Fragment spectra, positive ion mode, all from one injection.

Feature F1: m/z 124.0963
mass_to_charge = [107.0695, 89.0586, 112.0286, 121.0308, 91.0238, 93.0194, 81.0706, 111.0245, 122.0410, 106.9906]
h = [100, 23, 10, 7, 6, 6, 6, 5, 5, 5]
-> Ion C4H14NO3+, likely [M+NH4]+ of C4H10O3; structure open. tR 0.6 min.
Possible structures for C4H10O3 [M+NH4]+ (probability): 0.36 Diethylene glycol, OCCOCCO; 0.64 other

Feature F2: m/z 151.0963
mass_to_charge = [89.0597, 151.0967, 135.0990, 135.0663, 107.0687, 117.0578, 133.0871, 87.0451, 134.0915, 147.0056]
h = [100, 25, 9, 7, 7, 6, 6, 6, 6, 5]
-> Ion C6H15O4+, likely [M+H]+ of C6H14O4; structure open. tR 0.7 min.
Possible structures for C6H14O4 [M+H]+ (probability): 0.46 Triethylene glycol, OCCOCCOCCO; 0.54 other

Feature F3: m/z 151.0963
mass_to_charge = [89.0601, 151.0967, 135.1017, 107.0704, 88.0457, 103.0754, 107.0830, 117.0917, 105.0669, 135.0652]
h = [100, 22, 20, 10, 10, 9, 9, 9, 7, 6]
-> Main product ions: 107.0704 C4H11O3+, 89.0601 C4H9O2+. Ion C6H15O4+, likely [M+H]+ of C6H14O4; structure open. tR 0.8 min.
Possible structures for C6H14O4 [M+H]+ (probability): 0.49 Triethylene glycol, OCCOCCOCCO; 0.51 other

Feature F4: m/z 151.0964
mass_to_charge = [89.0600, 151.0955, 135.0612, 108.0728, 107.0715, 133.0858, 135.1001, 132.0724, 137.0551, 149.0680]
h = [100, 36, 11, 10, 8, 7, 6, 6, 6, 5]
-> Ion C6H15O4+, likely [M+H]+ of C6H14O4; structure open. tR 0.8 min.
Possible structures for C6H14O4 [M+H]+ (probability): 0.46 Triethylene glycol, OCCOCCOCCO; 0.54 other

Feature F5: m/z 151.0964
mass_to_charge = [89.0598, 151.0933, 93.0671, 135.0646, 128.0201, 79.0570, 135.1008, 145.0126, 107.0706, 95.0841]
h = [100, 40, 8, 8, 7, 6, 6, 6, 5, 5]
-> Fragments: 135.0646 C5H11O4+, 107.0706 C4H11O3+, 89.0598 C4H9O2+. Ion C6H15O4+, likely [M+H]+ of C6H14O4; structure open. Likely class: Organooxygen compounds. tR 0.9 min.
Possible structures for C6H14O4 [M+H]+ (probability): 0.46 Triethylene glycol, OCCOCCOCCO; 0.54 other

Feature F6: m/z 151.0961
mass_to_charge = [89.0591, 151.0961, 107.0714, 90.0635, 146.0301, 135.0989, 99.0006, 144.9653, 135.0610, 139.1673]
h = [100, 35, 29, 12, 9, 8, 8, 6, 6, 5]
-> Ion C6H15O4+, likely [M+H]+ of C6H14O4; structure open. tR 0.9 min.
Possible structures for C6H14O4 [M+H]+ (probability): 0.31 Triethylene glycol, OCCOCCOCCO; 0.69 other

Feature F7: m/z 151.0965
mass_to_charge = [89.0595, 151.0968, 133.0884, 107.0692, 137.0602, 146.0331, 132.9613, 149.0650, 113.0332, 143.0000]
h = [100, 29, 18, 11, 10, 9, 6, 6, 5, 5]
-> Peaks explained: 107.0692 C4H11O3+, 89.0595 C4H9O2+. Ion C6H15O4+, likely [M+H]+ of C6H14O4; structure open. tR 1.0 min.
Possible structures for C6H14O4 [M+H]+ (probability): 0.46 Triethylene glycol, OCCOCCOCCO; 0.54 other

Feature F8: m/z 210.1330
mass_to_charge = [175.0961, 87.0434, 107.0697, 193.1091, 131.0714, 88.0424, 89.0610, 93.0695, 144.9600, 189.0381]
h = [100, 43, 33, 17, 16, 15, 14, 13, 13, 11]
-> Assigned ions: 175.0961 C8H15O4+, 107.0697 C4H11O3+, 87.0434 C4H7O2+. Composition C8H20NO5+; not identified further. tR 1.3 min.

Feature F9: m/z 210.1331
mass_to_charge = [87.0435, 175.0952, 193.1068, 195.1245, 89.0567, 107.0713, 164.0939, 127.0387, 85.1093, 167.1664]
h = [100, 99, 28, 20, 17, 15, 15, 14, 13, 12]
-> Assigned ions: 193.1068 C8H17O5+, 175.0952 C8H15O4+, 87.0435 C4H7O2+. Composition C8H20NO5+; not identified further. tR 1.3 min.

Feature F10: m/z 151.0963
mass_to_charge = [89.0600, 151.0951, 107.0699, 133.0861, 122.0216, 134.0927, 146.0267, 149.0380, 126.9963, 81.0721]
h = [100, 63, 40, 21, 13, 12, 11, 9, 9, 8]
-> Ion C6H15O4+, likely [M+H]+ of C6H14O4; structure open. tR 1.5 min.
Possible structures for C6H14O4 [M+H]+ (probability): 0.46 Triethylene glycol, OCCOCCOCCO; 0.54 other

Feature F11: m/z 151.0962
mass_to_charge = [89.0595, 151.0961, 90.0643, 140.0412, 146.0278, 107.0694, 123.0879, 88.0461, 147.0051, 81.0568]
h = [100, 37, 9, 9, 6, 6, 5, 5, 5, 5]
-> Ion C6H15O4+, likely [M+H]+ of C6H14O4; structure open. Likely class: Organooxygen compounds. tR 1.5 min.
Possible structures for C6H14O4 [M+H]+ (probability): 0.39 Triethylene glycol, OCCOCCOCCO; 0.61 other

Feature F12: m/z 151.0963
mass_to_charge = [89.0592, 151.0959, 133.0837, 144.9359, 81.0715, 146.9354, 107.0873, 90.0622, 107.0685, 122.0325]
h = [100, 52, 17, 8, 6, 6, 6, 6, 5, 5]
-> Composition C6H15O4+; not identified further. May be an in-source fragment. tR 2.0 min.

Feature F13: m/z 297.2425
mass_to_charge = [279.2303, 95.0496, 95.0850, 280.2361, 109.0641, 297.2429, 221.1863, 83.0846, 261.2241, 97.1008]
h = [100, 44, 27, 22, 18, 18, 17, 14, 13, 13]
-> Fragment formulas: 279.2303 C18H31O2+, 95.0496 C6H7O+. Composition C18H33O3+; not identified further. tR 3.5 min.

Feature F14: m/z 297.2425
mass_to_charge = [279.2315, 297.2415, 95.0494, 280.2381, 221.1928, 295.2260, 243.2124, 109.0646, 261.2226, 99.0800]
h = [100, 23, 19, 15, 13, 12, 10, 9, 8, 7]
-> Composition C18H33O3+; not identified further. tR 3.5 min.

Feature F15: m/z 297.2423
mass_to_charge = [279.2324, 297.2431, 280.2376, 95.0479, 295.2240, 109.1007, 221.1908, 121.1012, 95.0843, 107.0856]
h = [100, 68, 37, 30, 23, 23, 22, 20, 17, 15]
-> Composition C18H33O3+; not identified further. tR 3.6 min.

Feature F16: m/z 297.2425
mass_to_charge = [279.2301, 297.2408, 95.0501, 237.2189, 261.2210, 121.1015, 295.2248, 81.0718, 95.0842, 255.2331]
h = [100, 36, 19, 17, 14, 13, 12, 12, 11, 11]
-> Composition C18H33O3+; not identified further. tR 3.6 min.

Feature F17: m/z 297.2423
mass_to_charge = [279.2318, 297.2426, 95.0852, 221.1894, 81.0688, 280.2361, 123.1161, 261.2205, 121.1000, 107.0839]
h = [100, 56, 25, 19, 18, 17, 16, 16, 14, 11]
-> Composition C18H33O3+; not identified further. tR 3.6 min.

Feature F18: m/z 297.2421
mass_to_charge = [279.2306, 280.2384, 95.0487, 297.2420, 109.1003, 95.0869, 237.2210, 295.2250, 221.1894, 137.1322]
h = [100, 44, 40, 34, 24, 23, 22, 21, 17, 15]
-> Composition C18H33O3+; not identified further. tR 3.7 min.

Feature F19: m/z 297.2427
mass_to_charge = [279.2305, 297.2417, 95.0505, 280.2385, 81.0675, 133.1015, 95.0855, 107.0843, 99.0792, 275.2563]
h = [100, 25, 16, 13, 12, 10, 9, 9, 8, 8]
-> Composition C18H33O3+; not identified further. tR 3.7 min.

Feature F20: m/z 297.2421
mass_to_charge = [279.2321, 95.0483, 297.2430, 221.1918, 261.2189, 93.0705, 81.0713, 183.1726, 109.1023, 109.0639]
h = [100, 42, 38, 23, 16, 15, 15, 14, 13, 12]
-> Assigned ions: 279.2321 C18H31O2+, 109.0639 C7H9O+, 95.0483 C6H7O+, 93.0705 C7H9+. Composition C18H33O3+; not identified further. tR 3.9 min.

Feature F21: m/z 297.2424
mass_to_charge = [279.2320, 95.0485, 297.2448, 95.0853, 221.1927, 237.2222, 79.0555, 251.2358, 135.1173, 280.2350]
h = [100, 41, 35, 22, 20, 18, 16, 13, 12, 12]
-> Composition C18H33O3+; not identified further. tR 3.9 min.

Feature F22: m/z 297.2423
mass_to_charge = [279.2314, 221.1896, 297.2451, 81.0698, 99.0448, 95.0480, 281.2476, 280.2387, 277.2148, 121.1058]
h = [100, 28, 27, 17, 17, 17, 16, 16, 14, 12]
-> Composition C18H33O3+; not identified further. tR 4.0 min.

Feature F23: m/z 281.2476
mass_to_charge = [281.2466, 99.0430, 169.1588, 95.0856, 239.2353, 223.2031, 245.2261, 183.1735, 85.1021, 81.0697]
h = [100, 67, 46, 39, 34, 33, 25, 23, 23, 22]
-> Assigned ions: 245.2261 C18H29+, 239.2353 C16H31O+, 183.1735 C12H23O+, 169.1588 C11H21O+, 99.0430 C5H7O2+, 95.0856 C7H11+. Composition C18H33O2+; not identified further. tR 4.0 min.

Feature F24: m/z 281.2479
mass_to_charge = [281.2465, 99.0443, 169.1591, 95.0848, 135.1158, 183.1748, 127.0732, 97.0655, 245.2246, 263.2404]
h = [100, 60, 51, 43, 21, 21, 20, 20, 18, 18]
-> Peaks explained: 169.1591 C11H21O+, 135.1158 C10H15+, 99.0443 C5H7O2+, 95.0848 C7H11+. Composition C18H33O2+; not identified further. tR 4.0 min.

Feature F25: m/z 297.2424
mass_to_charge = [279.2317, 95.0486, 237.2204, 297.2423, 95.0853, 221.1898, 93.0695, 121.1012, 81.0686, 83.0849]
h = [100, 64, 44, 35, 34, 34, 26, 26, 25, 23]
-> Composition C18H33O3+; not identified further. tR 4.1 min.

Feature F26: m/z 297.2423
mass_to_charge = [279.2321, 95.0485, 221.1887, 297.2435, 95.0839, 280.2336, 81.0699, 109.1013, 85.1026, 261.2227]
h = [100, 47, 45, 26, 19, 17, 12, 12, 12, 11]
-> Composition C18H33O3+; not identified further. tR 4.2 min.

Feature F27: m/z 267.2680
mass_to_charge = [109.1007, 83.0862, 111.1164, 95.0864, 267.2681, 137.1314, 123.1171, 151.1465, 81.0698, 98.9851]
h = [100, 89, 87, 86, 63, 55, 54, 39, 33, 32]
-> Composition C18H35O+; not identified further. tR 4.2 min.

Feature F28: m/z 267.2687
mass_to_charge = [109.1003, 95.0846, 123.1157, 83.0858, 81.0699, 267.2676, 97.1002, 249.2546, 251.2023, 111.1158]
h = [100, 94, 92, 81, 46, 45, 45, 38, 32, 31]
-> Fragment formulas: 123.1157 C9H15+, 109.1003 C8H13+, 97.1002 C7H13+, 95.0846 C7H11+, 83.0858 C6H11+, 81.0699 C6H9+. Composition C18H35O+; not identified further. tR 4.4 min.

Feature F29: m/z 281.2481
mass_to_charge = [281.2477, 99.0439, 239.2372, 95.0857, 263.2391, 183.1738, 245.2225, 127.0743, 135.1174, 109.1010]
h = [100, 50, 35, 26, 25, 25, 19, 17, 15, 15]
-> Composition C18H33O2+; not identified further. tR 4.5 min.

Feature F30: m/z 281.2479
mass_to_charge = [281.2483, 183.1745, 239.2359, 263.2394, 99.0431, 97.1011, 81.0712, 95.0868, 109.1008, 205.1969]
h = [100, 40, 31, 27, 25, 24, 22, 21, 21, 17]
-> Composition C18H33O2+; not identified further. tR 4.5 min.

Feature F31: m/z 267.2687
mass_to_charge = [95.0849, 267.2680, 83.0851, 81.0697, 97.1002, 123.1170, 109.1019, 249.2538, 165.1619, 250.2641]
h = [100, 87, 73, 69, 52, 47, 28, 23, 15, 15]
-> Main product ions: 123.1170 C9H15+, 109.1019 C8H13+, 97.1002 C7H13+, 95.0849 C7H11+, 83.0851 C6H11+, 81.0697 C6H9+. Composition C18H35O+; not identified further. tR 4.6 min.

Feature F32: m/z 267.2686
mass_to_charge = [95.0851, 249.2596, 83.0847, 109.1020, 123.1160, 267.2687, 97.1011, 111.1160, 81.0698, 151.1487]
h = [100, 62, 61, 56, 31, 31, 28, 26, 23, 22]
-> Composition C18H35O+; not identified further. tR 4.6 min.

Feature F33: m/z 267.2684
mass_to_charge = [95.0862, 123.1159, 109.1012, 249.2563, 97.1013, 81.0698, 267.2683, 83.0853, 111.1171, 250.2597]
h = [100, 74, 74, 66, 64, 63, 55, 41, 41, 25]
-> Composition C18H35O+; not identified further. tR 4.7 min.

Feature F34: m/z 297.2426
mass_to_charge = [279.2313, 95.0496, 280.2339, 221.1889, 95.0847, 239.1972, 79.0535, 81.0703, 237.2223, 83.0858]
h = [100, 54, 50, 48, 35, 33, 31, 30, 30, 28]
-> Main product ions: 279.2313 C18H31O2+, 95.0496 C6H7O+. Composition C18H33O3+; not identified further. tR 4.7 min.

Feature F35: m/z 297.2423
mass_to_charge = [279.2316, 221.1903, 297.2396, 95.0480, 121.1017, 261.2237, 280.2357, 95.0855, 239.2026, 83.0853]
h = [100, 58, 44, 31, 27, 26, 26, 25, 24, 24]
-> Fragments: 279.2316 C18H31O2+, 221.1903 C15H25O+, 121.1017 C9H13+, 95.0480 C6H7O+. Composition C18H33O3+; not identified further. tR 4.7 min.

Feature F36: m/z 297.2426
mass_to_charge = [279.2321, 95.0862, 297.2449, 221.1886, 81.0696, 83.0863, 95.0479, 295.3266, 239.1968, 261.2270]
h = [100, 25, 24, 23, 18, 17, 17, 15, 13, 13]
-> Composition C18H33O3+; not identified further. tR 4.8 min.

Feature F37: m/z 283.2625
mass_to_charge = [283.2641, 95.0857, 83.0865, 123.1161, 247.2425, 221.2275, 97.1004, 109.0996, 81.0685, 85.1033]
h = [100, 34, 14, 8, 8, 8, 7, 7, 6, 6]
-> Ion C18H35O2+, likely [M+H]+ of C18H34O2; structure open. tR 4.8 min.

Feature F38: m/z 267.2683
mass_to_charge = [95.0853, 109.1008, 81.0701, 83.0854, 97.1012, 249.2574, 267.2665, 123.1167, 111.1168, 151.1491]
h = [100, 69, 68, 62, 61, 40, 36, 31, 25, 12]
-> Peaks explained: 249.2574 C18H33+, 109.1008 C8H13+, 97.1012 C7H13+, 95.0853 C7H11+, 83.0854 C6H11+, 81.0701 C6H9+. Composition C18H35O+; not identified further. tR 5.2 min.

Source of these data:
Acquired on: maXis
Run type: blank
Study: AMG 500 09202016
